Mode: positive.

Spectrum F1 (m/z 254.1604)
* 58.0766/3
* 59.0493/16 (C3H7O+)
* 70.0652/4
* 71.0490/9 (C4H7O+)
* 77.0596/5 (C3H9O2+)
* 83.0494/7 (C5H7O+)
* 85.0286/100 (C4H5O2+)
* 85.0649/17 (C5H9O+)
* 87.0444/27 (C4H7O2+)
* 99.0443/19 (C5H7O2+)
* 101.0601/6 (C5H9O2+)
* 110.1184/4
* 111.0444/11 (C6H7O2+)
* 129.0547/9 (C6H9O3+)
* 133.0649/6 (C9H9O+)
* 143.0705/12 (C7H11O3+)
* 154.0482/6
* 161.0809/80 (C7H13O4+)
* 165.0546/4
* 213.0852/19
* 236.1276/5
* 237.1335/5 (C10H21O6+)
Likely formula C10H20O6 ([M+NH4]+, ion C10H24NO6+). Class: Organooxygen compounds. Estimated probability 0.99. Observed at 2.2 min.

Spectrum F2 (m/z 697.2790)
* 84.0445/11 (C4H6NO+)
* 96.0446/4 (C5H6NO+)
* 98.0605/5 (C5H8NO+)
* 102.0555/5 (C4H8NO2+)
* 116.0711/7 (C5H10NO2+)
* 126.0551/47 (C6H8NO2+)
* 130.0499/5 (C5H8NO3+)
* 138.0550/100 (C7H8NO2+)
* 144.0657/20 (C6H10NO3+)
* 148.0605/44 (C5H10NO4+)
* 168.0656/39 (C8H10NO3+)
* 186.0762/36 (C8H12NO4+)
* 204.0867/86 (C8H14NO5+)
* 222.0977/16 (C8H16NO6+)
* 258.0982/2
* 291.1189/19 (C11H19N2O7+)
* 301.1415/7 (C13H21N2O6+)
* 329.1349/23 (C14H21N2O7+)
* 476.1867/12 (C19H30N3O11+)
Likely formula C27H44N4O17 ([M+H]+, ion C27H45N4O17+). Estimated probability 0.92. Observed at 2.2 min.
Chance of each structure for C27H44N4O17 [M+H]+: 0.36 (NAG)(NAM)-Ae, CC(=O)NC1C(OC2C(CO)OC(O)C(NC(C)=O)C2OC(C)C(=O)NC(C)C(=O)NC(CCC(=O)O)C(=O)O)OC(CO)C(O)C1O | 0.64 none of these

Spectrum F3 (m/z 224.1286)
* 58.0654/10 (C3H8N+)
* 60.0810/5 (C3H10N+)
* 72.9372/2
* 79.0543/6 (C6H7+)
* 90.9480/1
* 91.0544/3 (C7H7+)
* 93.0702/19 (C7H9+)
* 113.9639/5
* 119.0493/5 (C8H7O+)
* 121.0649/16 (C8H9O+)
* 131.9742/2
* 141.9587/7
* 153.9594/1
* 155.9748/2
* 156.9828/1
* 159.9691/9
* 165.0546/33 (C9H9O3+)
* 177.9563/1
* 200.9721/3
* 224.1283/100 (C12H18NO3+ precursor)
Ion formula C12H18NO3+; adduct and structure open. Estimated probability 1.00. Observed at 2.2 min.

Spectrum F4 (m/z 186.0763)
* 55.0546/7 (C4H7+)
* 60.0446/60 (C2H6NO+)
* 70.0652/6 (C4H8N+)
* 72.0444/2
* 82.0653/51 (C5H8N+)
* 83.0493/28 (C5H7O+)
* 98.0604/100 (C5H8NO+)
* 100.0761/3
* 108.0446/5 (C6H6NO+)
* 109.0289/3
* 113.9640/2
* 114.0549/2
* 126.0551/92 (C6H8NO2+)
* 127.0391/27 (C6H7O3+)
* 140.0705/5 (C7H10NO2+)
* 144.0657/63 (C6H10NO3+)
* 168.0477/3
* 168.0656/8 (C8H10NO3+)
* 186.0768/4 (C8H12NO4+ precursor)
Ion formula C8H12NO4+; adduct and structure open. Estimated probability 1.00. Observed at 2.1 min.

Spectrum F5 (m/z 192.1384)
* 58.0654/13 (C3H8N+)
* 105.0702/9 (C8H9+)
* 133.0648/49 (C9H9O+)
* 192.1382/100 (C12H18NO+ precursor)
Ion formula C12H18NO+; adduct and structure open. Estimated probability 0.91. Observed at 2.1 min.
Chance of each structure for C12H18NO [M]+: 0.30 (4-acetylphenyl)methyl-trimethylazanium, CC(=O)c1ccc(C[N+](C)(C)C)cc1 | 0.70 none of these

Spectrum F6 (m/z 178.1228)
* 58.0654/14 (C3H8N+)
* 59.0731/2
* 85.0286/2
* 91.0545/7 (C7H7+)
* 113.9639/1
* 119.0494/33 (C8H7O+)
* 129.9530/1
* 131.9744/1
* 133.0648/2 (C9H9O+)
* 147.9630/1
* 159.9696/1
* 178.1226/100 (C11H16NO+ precursor)
Ion formula C11H16NO+; adduct and structure open. Estimated probability 1.00. Observed at 2.2 min.
Chance of each structure for C11H16NO [M]+: 0.15 (3-formylphenyl)methyl-trimethylazanium, C[N+](C)(C)Cc1cccc(C=O)c1 | 0.15 (2-formylphenyl)methyl-trimethylazanium, C[N+](C)(C)Cc1ccccc1C=O | 0.15 trimethyl(phenacyl)azanium, C[N+](C)(C)CC(=O)c1ccccc1 | 0.04 (4-formylphenyl)methyl-trimethylazanium, C[N+](C)(C)Cc1ccc(C=O)cc1 | 0.51 none of these

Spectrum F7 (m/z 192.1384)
* 58.0653/14 (C3H8N+)
* 105.0701/11 (C8H9+)
* 133.0647/52 (C9H9O+)
* 192.1380/100 (C12H18NO+ precursor)
Ion formula C12H18NO+; adduct and structure open. Estimated probability 0.91. Observed at 2.2 min.
Chance of each structure for C12H18NO [M]+: 0.30 (4-acetylphenyl)methyl-trimethylazanium, CC(=O)c1ccc(C[N+](C)(C)C)cc1 | 0.70 none of these

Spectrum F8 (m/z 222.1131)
* 58.0654/31 (C3H8N+)
* 59.0732/3
* 60.0810/1
* 91.0545/9 (C7H7+)
* 118.0414/2
* 119.0494/33 (C8H7O+)
* 135.0441/9 (C8H7O2+)
* 139.9633/1
* 152.0569/2
* 157.9735/1
* 163.0391/10 (C9H7O3+)
* 163.0757/1
* 164.0569/2
* 178.1227/38 (C11H16NO+)
* 222.1130/100 (C12H16NO3+ precursor)
Ion formula C12H16NO3+; adduct and structure open. Estimated probability 1.00. Observed at 2.1 min.
Chance of each structure for C12H16NO3 [M]+: 0.09 C[N+](C)(C)CC(=O)c1ccc(C(=O)O)cc1 (in silico) | 0.07 C[N+](C)(C)C(C(=O)O)C(=O)c1ccccc1 (in silico) | 0.84 none of these

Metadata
Study organism: Cyanobacteria
MS platform: Q Exactive
Preparation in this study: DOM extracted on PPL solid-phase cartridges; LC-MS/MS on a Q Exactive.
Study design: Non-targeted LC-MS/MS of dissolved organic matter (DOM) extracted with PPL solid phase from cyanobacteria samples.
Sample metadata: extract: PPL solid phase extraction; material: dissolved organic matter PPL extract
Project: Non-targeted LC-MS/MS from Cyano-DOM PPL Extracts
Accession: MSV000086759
